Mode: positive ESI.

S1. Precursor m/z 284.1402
mz:184.0694 int:2
mz:134.0579 int:3
mz:131.0683 int:4
mz:130.0656 int:71 C9H8N+
mz:128.0498 int:3 C9H6N+
mz:115.0556 int:21
mz:104.0577 int:6
mz:103.0537 int:58 C8H7+
mz:102.0467 int:5
mz:101.0399 int:3
mz:78.0445 int:6
mz:77.0387 int:100 C6H5+
mz:72.0596 int:3
mz:70.0653 int:16 C4H8N+
mz:67.0396 int:2
mz:63.0537 int:3
mz:55.0549 int:3
mz:51.0230 int:12 C4H3+
What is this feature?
Level 3: C16H17N3O2 | [M+H]+ | cyclo(L-Trp-L-Pro) or isomer | O=C1NC(Cc2c[nH]c3ccccc23)C(=O)N2CCCC12. Class: Carboxylic acids and derivatives. Observed at 1.3 min.

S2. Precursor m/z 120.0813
mz:85.9906 int:7
mz:75.0039 int:2
mz:63.0079 int:3
mz:61.9980 int:3
mz:52.0122 int:44
mz:51.0092 int:100
mz:50.0021 int:71 C3N+
Best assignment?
The ion is C8H10N+. Confidence 0.99. Observed at 1.3 min.

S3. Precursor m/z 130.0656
mz:89.0390 int:2
mz:85.0097 int:2
mz:77.0367 int:10 C6H5+ phenyl
mz:74.0153 int:11
mz:63.0213 int:4 C5H3+
mz:62.0158 int:7
mz:52.0262 int:14
mz:51.0226 int:100 C4H3+
mz:50.0153 int:37
Identity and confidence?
Level 2: Quinoline | C9H7N | [M+H]+ | c1ccc2ncccc2c1. (Organoheterocyclic compounds > Quinolines and derivatives) May be an in-source fragment of S1. Observed at 1.3 min.

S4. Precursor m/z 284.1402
mz:132.0839 int:2
mz:131.0659 int:5
mz:130.0658 int:36 C9H8N+
mz:128.0491 int:9 C9H6N+
mz:117.0585 int:5
mz:116.0483 int:2
mz:115.0535 int:6 C9H7+
mz:103.0546 int:35 C8H7+
mz:102.0462 int:4
mz:78.0431 int:4
mz:77.0389 int:100 C6H5+
mz:70.0649 int:5 C4H8N+
mz:51.0229 int:3 C4H3+
What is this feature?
Level 3: C16H17N3O2 | [M+H]+ | cyclo(L-Trp-L-Pro) or isomer | O=C1NC(Cc2c[nH]c3ccccc23)C(=O)N2CCCC12. Belongs to Carboxylic acids and derivatives. Observed at 1.3 min.

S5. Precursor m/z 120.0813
mz:77.0201 int:7
mz:76.0124 int:2
mz:74.9990 int:6
mz:73.9967 int:4
mz:72.9896 int:5
mz:65.0233 int:15
mz:63.0078 int:36
mz:61.9987 int:10
mz:51.0110 int:100
mz:50.0031 int:93 C3N+
Identity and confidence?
The ion is C8H10N+. Confidence 0.99. Observed at 1.0 min.

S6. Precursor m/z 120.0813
mz:75.0052 int:4
mz:73.9965 int:6
mz:65.0217 int:9
mz:61.9996 int:13
mz:52.0122 int:5
mz:51.0097 int:46
mz:50.0025 int:100 C3N+
What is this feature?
The ion is C8H10N+. Confidence 0.99. Observed at 1.1 min.

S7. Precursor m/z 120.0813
mz:65.0187 int:4
mz:63.0044 int:22
mz:61.9962 int:3
mz:51.0089 int:100
mz:50.0010 int:28 C3N+
What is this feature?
The ion is C8H10N+. Confidence 0.99. Observed at 1.3 min.

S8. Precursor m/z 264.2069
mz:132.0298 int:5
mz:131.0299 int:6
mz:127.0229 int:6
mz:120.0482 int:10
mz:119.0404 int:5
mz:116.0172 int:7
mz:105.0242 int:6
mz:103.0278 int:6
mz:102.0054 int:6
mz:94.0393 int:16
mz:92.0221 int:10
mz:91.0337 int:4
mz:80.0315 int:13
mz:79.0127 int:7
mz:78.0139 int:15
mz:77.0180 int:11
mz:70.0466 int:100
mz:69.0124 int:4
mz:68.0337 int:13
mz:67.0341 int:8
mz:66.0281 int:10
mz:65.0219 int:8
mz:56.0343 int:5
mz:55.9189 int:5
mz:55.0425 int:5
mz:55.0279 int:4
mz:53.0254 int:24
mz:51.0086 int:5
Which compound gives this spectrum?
No annotation. Observed at 0.9 min.

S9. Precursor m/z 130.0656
mz:77.0379 int:9 C6H5+ phenyl
mz:75.0243 int:10
mz:74.0156 int:19
mz:63.0230 int:17 C5H3+
mz:62.0134 int:4
mz:52.0260 int:4
mz:51.0229 int:100 C4H3+
mz:50.0149 int:34
Which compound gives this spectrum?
C9H7N, seen as [M+H]+. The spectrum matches Quinoline, c1ccc2ncccc2c1 (MSI level 2). Belongs to Quinolines and derivatives. Observed at 1.2 min.

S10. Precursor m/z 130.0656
mz:77.0380 int:6 C6H5+ phenyl
mz:75.0227 int:6
mz:74.0146 int:27
mz:63.0214 int:2 C5H3+
mz:62.0133 int:6
mz:61.0073 int:10
mz:52.0252 int:9
mz:51.0227 int:100 C4H3+
mz:50.0150 int:56
Which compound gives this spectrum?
Neutral formula C9H7N ([M+H]+); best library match Quinoline, SMILES c1ccc2ncccc2c1. Regioisomers cannot be ruled out by MS2. Compound class: Quinolines and derivatives. Co-elutes with S4, which gives this ion as a fragment: possibly formed in the source. Observed at 1.3 min.

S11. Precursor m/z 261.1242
mz:167.0729 int:6
mz:146.0535 int:2
mz:120.0094 int:3
mz:108.0507 int:15
mz:108.0094 int:4
mz:107.0480 int:51 C7H7O+
mz:104.0618 int:6
mz:102.0297 int:6
mz:96.0429 int:10 C5H6NO+
mz:92.0524 int:3
mz:91.0545 int:16 C7H7+
mz:80.0498 int:5 C5H6N+
mz:79.0536 int:9 C6H7+
mz:79.0173 int:4 C5H3O+
mz:78.0428 int:6
mz:77.0383 int:100 C6H5+
mz:71.0681 int:7
mz:70.0646 int:91 C4H8N+
mz:68.0504 int:7 C4H6N+
mz:65.9652 int:5
mz:65.0366 int:21
mz:56.9702 int:2
mz:56.0217 int:3
mz:55.0528 int:4
mz:55.0164 int:10 C3H3O+
mz:54.0339 int:4
mz:52.0245 int:9
mz:51.0248 int:15
Best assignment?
cyclo(tyrosyl-prolyl), O=C1NC(Cc2ccc(O)cc2)C(=O)N2CCCC12 or a close isomer (C14H16N2O3, [M+H]+). Likely class: Carboxylic acids and derivatives. Confidence 0.91. Observed at 1.0 min.
Ranked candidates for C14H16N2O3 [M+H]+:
  cyclo(tyrosyl-prolyl), O=C1NC(Cc2ccc(O)cc2)C(=O)N2CCCC12, p=0.91
  something else, p=0.09

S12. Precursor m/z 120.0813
mz:78.0186 int:7
mz:73.9949 int:8
mz:66.0222 int:6
mz:65.0218 int:7
mz:63.0055 int:11
mz:61.9983 int:5
mz:52.0116 int:16
mz:51.0086 int:100
mz:50.0012 int:41 C3N+
Best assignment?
The ion is C8H10N+. Confidence 0.99. Observed at 1.1 min.

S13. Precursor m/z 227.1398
mz:154.0727 int:8
mz:86.0621 int:7
mz:71.0346 int:8
mz:69.0528 int:4
mz:68.0488 int:100 C4H6N+
mz:58.0641 int:31 C3H8N+
mz:58.0251 int:9
mz:57.0200 int:12
mz:54.0339 int:5 C3H4N+
What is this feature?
C11H19N2O3+; most likely C11H18N2O3 as [M+H]+. No structure assigned. Confidence 0.96. Observed at 0.9 min.
Ranked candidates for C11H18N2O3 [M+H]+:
  CC(C)CC1NC(=O)C2C(O)CCN2C1=O, p=0.10
  cyclo(L-Leu-L-4-Hyp), CC(C)CC1NC(=O)C2CC(O)CN2C1=O, p=0.09
  CCC(C)C1NC(=O)C2C(O)CCN2C1=O, p=0.06
  CCC(C)C1NC(=O)C2CC(O)CN2C1=O, p=0.04
  something else, p=0.71

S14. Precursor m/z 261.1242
mz:107.0484 int:61 C7H7O+
mz:98.0699 int:3
mz:98.0481 int:4
mz:92.0553 int:4
mz:91.0544 int:31 C7H7+
mz:80.0543 int:4
mz:79.0536 int:17 C6H7+
mz:78.0426 int:21
mz:77.0385 int:100 C6H5+
mz:71.0677 int:13
mz:70.0656 int:77 C4H8N+
mz:68.9644 int:2
mz:68.0507 int:18 C4H6N+
mz:65.0384 int:15 C5H5+
mz:57.0214 int:4
mz:55.0196 int:8
mz:53.0394 int:5 C4H5+
mz:51.0220 int:15 C4H3+
mz:50.0124 int:7
Best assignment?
cyclo(tyrosyl-prolyl), O=C1NC(Cc2ccc(O)cc2)C(=O)N2CCCC12 or a close isomer (C14H16N2O3, [M+H]+). Likely class: Carboxylic acids and derivatives. Confidence 0.92. Observed at 1.0 min.
Ranked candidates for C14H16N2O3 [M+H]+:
  cyclo(tyrosyl-prolyl), O=C1NC(Cc2ccc(O)cc2)C(=O)N2CCCC12, p=0.92
  something else, p=0.08

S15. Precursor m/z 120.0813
mz:89.0151 int:6
mz:75.0013 int:10
mz:73.9950 int:10
mz:71.9686 int:3
mz:66.0252 int:3
mz:65.0206 int:11
mz:63.0058 int:16
mz:52.0110 int:14
mz:51.0086 int:100
mz:50.0011 int:62 C3N+
What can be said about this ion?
The ion is C8H10N+. Confidence 0.99. Observed at 1.3 min.

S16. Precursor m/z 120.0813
mz:77.0155 int:3
mz:73.9965 int:11
mz:65.0214 int:16
mz:62.0006 int:10
mz:51.0102 int:100
mz:50.0019 int:84 C3N+
Which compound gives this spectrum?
The ion is C8H10N+. Confidence 0.99. Observed at 1.1 min.

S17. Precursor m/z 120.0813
mz:78.0116 int:3
mz:76.0091 int:4
mz:74.0001 int:10
mz:72.9873 int:3
mz:65.0236 int:13
mz:60.9928 int:6
mz:52.0145 int:3
mz:51.9271 int:2
mz:51.0101 int:100
mz:50.0022 int:41 C3N+
What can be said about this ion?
The ion is C8H10N+. Confidence 0.99. Observed at 1.1 min.

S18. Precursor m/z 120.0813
mz:85.9887 int:12
mz:73.9961 int:6
mz:63.0048 int:12
mz:55.9214 int:3
mz:51.9264 int:14
mz:51.0098 int:100
mz:50.0024 int:21 C3N+
Best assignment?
The ion is C8H10N+. May be an in-source fragment. Confidence 0.99. Observed at 1.0 min.

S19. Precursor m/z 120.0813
mz:89.0147 int:12
mz:73.9946 int:6
mz:65.0227 int:19
mz:63.0071 int:5
mz:61.9988 int:9
mz:60.9684 int:4
mz:53.0234 int:21
mz:51.0092 int:100
mz:50.0012 int:28 C3N+
Best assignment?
The ion is C8H10N+. May be an in-source fragment. Confidence 0.99. Observed at 1.0 min.

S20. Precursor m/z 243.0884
mz:145.0732 int:4
mz:116.0485 int:20 C8H6N+
mz:104.0566 int:10
mz:103.0538 int:23 C8H7+
mz:102.0430 int:5
mz:101.0399 int:5
mz:92.0568 int:2
mz:91.0538 int:12 C7H7+
mz:89.0380 int:22 C7H5+
mz:81.0435 int:2
mz:78.0401 int:8
mz:77.0390 int:100 C6H5+
mz:76.0236 int:5
mz:70.0656 int:22
mz:68.0481 int:2
mz:65.0402 int:14
mz:52.0177 int:7 C3H2N+
mz:51.0232 int:40 C4H3+
What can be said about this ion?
[M+H]+ of C12H10N4O2. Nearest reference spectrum lumichrome, Cc1cc2nc3nc(O)nc(O)c3nc2cc1C; the fit is partial, so an isomer is as likely. Belongs to Organoheterocyclic compounds / Pteridines and derivatives. Observed at 1.3 min.

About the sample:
Sample origin: Antarctic bacteria
MS platform: Agilent QTOF
Study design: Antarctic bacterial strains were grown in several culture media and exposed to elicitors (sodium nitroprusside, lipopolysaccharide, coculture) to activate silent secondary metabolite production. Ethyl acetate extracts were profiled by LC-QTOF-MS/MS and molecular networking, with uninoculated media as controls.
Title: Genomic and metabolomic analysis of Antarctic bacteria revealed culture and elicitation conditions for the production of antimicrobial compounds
